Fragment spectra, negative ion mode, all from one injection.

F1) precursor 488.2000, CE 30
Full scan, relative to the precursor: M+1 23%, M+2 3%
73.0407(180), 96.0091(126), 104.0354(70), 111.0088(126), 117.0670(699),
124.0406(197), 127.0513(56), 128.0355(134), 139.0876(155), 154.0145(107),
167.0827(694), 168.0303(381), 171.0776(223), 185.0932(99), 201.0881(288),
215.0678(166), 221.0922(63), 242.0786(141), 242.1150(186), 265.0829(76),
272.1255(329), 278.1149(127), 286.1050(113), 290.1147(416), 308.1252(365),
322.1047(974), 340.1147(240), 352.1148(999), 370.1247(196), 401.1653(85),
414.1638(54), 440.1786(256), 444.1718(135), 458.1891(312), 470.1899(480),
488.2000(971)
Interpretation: Ion C19H30N5O10-, likely [M-H]- of C19H31N5O10; structure open. Class: Polypeptides. (p = 0.99). Observed at 66 s.
Peaks: 73.0407 = C2H5N2O- | 96.0091 = C4H2NO2- | 104.0354 = C3H6NO3- | 111.0088 = C5H3O3- | 117.0670 = C4H9N2O2- | 124.0406 = C6H6NO2- | 127.0513 = C5H7N2O2- | 128.0355 = C5H6NO3- | 139.0876 = C7H11N2O- | 154.0145 = C6H4NO4- | 167.0827 = C8H11N2O2- | 168.0303 = C7H6NO4- | 171.0776 = C7H11N2O3- | 185.0932 = C8H13N2O3- | 201.0881 = C8H13N2O4- | 215.0678 = C8H11N2O5- | 242.0786 = C9H12N3O5- | 242.1150 = C10H16N3O4- | 265.0829 = C12H13N2O5- | 272.1255 = C11H18N3O5- | 278.1149 = C13H16N3O4- | 286.1050 = C11H16N3O6- | 290.1147 = C14H16N3O4- | 308.1252 = C14H18N3O5- | 322.1047 = C14H16N3O6- | 340.1147 = C14H18N3O7- | 352.1148 = C15H18N3O7- | 370.1247 = C15H20N3O8- | 414.1638 = C16H24N5O8- (loss of C3H6O2) | 440.1786 = C18H26N5O8- (loss of CH4O2) | 458.1891 = C18H28N5O9- (loss of CH2O) | 470.1899 = C19H28N5O9- (loss of H2O) | 488.2000 = precursor

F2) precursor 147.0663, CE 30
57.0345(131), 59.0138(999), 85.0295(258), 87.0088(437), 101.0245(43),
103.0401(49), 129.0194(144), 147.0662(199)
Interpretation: Composition C6H11O4-; not identified further. (p = 1.00). Observed at 68 s.
Peaks: 57.0345 = C3H5O- (loss of C3H6O3) | 59.0138 = C2H3O2- (loss of C4H8O2) | 85.0295 = C4H5O2- (loss of C2H6O2) | 87.0088 = C3H3O3- (loss of C3H8O) | 101.0245 = C4H5O3- (loss of C2H6O) | 103.0401 = C4H7O3- (loss of C2H4O) | 147.0662 = precursor

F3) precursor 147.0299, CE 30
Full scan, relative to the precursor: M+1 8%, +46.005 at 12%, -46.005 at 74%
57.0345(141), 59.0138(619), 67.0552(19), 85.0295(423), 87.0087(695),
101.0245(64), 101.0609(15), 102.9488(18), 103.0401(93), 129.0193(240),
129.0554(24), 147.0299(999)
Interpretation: Composition C5H7O5-; not identified further. (p = 1.00). Observed at 67 s.
Peaks: 57.0345 = C3H5O- (loss of C2H2O4) | 59.0138 = C2H3O2- (loss of C3H4O3) | 85.0295 = C4H5O2- (loss of CH2O3) | 87.0087 = C3H3O3- (loss of C2H4O2) | 101.0245 = C4H5O3- (loss of CH2O2) | 103.0401 = C4H7O3- (loss of CO2) | 129.0193 = C5H5O4- (loss of H2O) | 147.0299 = precursor

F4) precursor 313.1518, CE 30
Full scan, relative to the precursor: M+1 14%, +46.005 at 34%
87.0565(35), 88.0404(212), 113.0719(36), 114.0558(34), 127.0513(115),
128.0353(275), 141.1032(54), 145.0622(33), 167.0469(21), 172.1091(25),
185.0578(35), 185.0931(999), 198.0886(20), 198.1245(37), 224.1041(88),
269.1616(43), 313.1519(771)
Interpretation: Ion C13H21N4O5-, likely [M-H]- of C13H22N4O5; structure open. Class: Polypeptides. (p = 1.00). Observed at 64 s.
Peaks: 88.0404 = C3H6NO2- | 127.0513 = C5H7N2O2- | 128.0353 = C5H6NO3- | 141.1032 = C7H13N2O- | 185.0931 = C8H13N2O3- | 224.1041 = C10H14N3O3- (loss of C3H7NO2) | 269.1616 = C12H21N4O3- (loss of CO2) | 313.1519 = precursor
Structure candidates for C13H22N4O5 [M-H]-, most likely first: CC(N)C(=O)NCC(=O)N1CCCC1C(=O)NC(C)C(=O)O (in silico): 0.12 | CC(NC(=O)C1CCCN1C(=O)C(C)NC(=O)CN)C(=O)O: 0.06 | not listed: 0.82

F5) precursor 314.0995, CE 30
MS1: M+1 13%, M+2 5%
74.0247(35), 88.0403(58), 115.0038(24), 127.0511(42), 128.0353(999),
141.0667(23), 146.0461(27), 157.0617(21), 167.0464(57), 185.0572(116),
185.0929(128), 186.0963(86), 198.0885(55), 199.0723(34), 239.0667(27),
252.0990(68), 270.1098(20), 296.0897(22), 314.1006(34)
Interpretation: Ion C12H16N3O7-, likely [M-H]- of C12H17N3O7; structure open. (p = 0.90). Observed at 64 s.
Peaks: 88.0403 = C3H6NO2- | 127.0511 = C5H7N2O2- | 128.0353 = C5H6NO3- | 167.0464 = C7H7N2O3- | 185.0572 = C7H9N2O4- | 185.0929 = C8H13N2O3- | 198.0885 = C8H12N3O3- | 252.0990 = C11H14N3O4- (loss of CH2O3) | 314.1006 = precursor
Structure candidates for C12H17N3O7 [M-H]-, most likely first: O=C(O)CCC(NC(=O)C1CCC(=O)N1)C(=O)NCC(=O)O (in silico): 0.09 | NCC(=O)N1C(=O)CCC1C(=O)NC(CCC(=O)O)C(=O)O: 0.04 | O=C(O)CCC(NC(=O)CNC(=O)C1CCC(=O)N1)C(=O)O (in silico): 0.03 | not listed: 0.84

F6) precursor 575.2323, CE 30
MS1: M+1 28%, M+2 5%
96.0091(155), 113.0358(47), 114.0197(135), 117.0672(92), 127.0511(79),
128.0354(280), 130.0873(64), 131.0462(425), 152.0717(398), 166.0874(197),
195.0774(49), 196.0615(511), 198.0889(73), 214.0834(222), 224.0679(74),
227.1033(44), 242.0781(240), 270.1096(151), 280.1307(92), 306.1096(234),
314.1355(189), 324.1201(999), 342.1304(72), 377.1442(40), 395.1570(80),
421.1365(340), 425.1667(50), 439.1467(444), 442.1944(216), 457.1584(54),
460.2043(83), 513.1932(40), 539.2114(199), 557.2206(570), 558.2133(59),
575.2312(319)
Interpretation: Ion C22H35N6O12-, likely [M-H]- of C22H36N6O12; structure open. Class: Carboxylic acids and derivatives. (p = 0.99). Observed at 65 s.
Peaks: 96.0091 = C4H2NO2- | 113.0358 = C4H5N2O2- | 114.0197 = C4H4NO3- | 117.0672 = C4H9N2O2- | 127.0511 = C5H7N2O2- | 128.0354 = C5H6NO3- | 130.0873 = C6H12NO2- | 131.0462 = C4H7N2O3- | 152.0717 = C8H10NO2- | 166.0874 = C9H12NO2- | 195.0774 = C9H11N2O3- | 196.0615 = C9H10NO4- | 198.0889 = C8H12N3O3- | 214.0834 = C8H12N3O4- | 224.0679 = C9H10N3O4- | 227.1033 = C10H15N2O4- | 242.0781 = C9H12N3O5- | 270.1096 = C11H16N3O5- | 280.1307 = C13H18N3O4- | 306.1096 = C14H16N3O5- | 314.1355 = C13H20N3O6- | 324.1201 = C14H18N3O6- | 342.1304 = C14H20N3O7- | 421.1365 = C17H25O12- | 439.1467 = C18H23N4O9- | 457.1584 = C18H25N4O10- | 460.2043 = C18H30N5O9- | 539.2114 = C22H31N6O10- (loss of 2 H2O) | 557.2206 = C22H33N6O11- (loss of H2O) | 575.2312 = precursor

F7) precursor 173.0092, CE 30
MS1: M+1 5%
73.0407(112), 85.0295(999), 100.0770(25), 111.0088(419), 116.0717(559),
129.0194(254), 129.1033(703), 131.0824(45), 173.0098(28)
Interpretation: Ion C6H5O6-, likely [M-H]- of C6H6O6; structure open. Class: Carboxylic acids and derivatives. (p = 0.98). Observed at 66 s.
Peaks: 85.0295 = C4H5O2- (loss of C2O4) | 111.0088 = C5H3O3- (loss of CH2O3) | 129.0194 = C5H5O4- (loss of CO2) | 173.0098 = precursor
Structure candidates for C6H6O6 [M-H]-, most likely first: Aconitic acid, O=C(O)C=C(CC(=O)O)C(=O)O: 0.29 | 3,4-dihydroxyhexa-2,4-dienedioic acid, O=C(O)C=C(O)C(O)=CC(=O)O: 0.19 | 3-(carboxymethyl)-4-oxooxetane-2-carboxylic acid, O=C(O)CC1C(=O)OC1C(=O)O: 0.09 | not listed: 0.43

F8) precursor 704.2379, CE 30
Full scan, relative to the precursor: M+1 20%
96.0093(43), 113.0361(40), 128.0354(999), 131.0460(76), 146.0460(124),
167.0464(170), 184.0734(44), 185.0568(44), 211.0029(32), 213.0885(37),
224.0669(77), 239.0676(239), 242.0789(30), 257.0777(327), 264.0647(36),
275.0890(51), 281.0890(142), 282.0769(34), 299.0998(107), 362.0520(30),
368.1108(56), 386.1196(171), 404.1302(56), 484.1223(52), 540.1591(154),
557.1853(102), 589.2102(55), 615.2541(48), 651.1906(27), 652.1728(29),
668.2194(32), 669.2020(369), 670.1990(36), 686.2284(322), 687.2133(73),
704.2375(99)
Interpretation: Level 4: C36H32FN9O6 | [M-H]-. Observed at 65 s.
Peaks: 128.0354 = C5H6NO3- | 131.0460 = C4H7N2O3- | 146.0460 = C5H8NO4- | 185.0568 = C7H9N2O4- | 275.0890 = C11H11N6O3- | 281.0890 = C11H13N4O5- | 368.1108 = C16H14N7O4- | 484.1223 = C29H15FN5O2- | 669.2020 = C36H26FN8O5- (loss of H2O + NH3) | 686.2284 = C36H29FN9O5- (loss of H2O) | 687.2133 = C36H28FN8O6- (loss of NH3) | 704.2375 = precursor

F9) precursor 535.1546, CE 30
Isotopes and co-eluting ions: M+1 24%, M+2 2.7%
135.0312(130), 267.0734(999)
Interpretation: Composition C20H23N8O10-; not identified further. (p = 0.99). Observed at 67 s.
Peaks: 135.0312 = C5H3N4O- | 267.0734 = C10H11N4O5-

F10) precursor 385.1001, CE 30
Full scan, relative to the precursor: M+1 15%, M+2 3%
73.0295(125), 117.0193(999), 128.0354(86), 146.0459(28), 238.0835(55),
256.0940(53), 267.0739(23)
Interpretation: Level 4: C14H18N4O9 | [M-H]-. Observed at 67 s.
Peaks: 73.0295 = C3H5O2- | 117.0193 = C4H5O4- | 128.0354 = C5H6NO3- | 238.0835 = C10H12N3O4- | 256.0940 = C10H14N3O5-

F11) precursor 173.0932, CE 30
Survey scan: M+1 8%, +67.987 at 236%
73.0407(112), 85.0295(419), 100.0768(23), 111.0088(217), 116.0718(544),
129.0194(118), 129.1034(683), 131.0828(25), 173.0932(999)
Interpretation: Composition C7H13N2O3-; not identified further. (p = 1.00). Observed at 66 s.
Peaks: 73.0407 = C2H5N2O- | 85.0295 = C4H5O2- (loss of C3H8N2O) | 116.0718 = C5H10NO2- (loss of C2H3NO) | 129.1034 = C6H13N2O- (loss of CO2) | 173.0932 = precursor

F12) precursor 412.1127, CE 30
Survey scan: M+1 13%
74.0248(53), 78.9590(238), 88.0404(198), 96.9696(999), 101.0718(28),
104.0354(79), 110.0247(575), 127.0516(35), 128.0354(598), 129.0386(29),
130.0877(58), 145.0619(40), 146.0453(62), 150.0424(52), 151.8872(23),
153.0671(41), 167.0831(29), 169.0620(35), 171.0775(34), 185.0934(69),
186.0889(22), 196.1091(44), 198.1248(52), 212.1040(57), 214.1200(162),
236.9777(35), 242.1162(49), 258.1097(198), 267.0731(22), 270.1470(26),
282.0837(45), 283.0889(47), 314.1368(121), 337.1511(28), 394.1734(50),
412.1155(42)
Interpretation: Ion C13H23N3O10P-, likely [M-H]- of C13H24N3O10P; structure open. (p = 0.96). Observed at 67 s.
Peaks: 74.0248 = C2H4NO2- | 78.9590 = O3P- | 88.0404 = C3H6NO2- | 96.9696 = H2O4P- | 104.0354 = C3H6NO3- | 110.0247 = C5H4NO2- | 128.0354 = C5H6NO3- | 130.0877 = C6H12NO2- | 145.0619 = C5H9N2O3- | 146.0453 = C5H8NO4- | 153.0671 = C7H9N2O2- | 185.0934 = C8H13N2O3- | 196.1091 = C9H14N3O2- | 198.1248 = C9H16N3O2- | 212.1040 = C9H14N3O3- | 214.1200 = C9H16N3O3- | 258.1097 = C10H16N3O5- | 412.1155 = precursor

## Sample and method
Organism: Lacticaseibacillus casei
Instrument: Thermo Orbitrap Exploris 120
Preparation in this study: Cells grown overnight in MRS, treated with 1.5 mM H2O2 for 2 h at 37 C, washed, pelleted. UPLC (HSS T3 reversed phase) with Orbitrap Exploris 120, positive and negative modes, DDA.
Time: 2 hours
Method: negative ion mode, reversed phase
Dose: 1.5 mM
Medium: MRS
Treatment: hydrogen peroxide oxidative stress
Genotype: wild type
Material: bacterial cells
Project: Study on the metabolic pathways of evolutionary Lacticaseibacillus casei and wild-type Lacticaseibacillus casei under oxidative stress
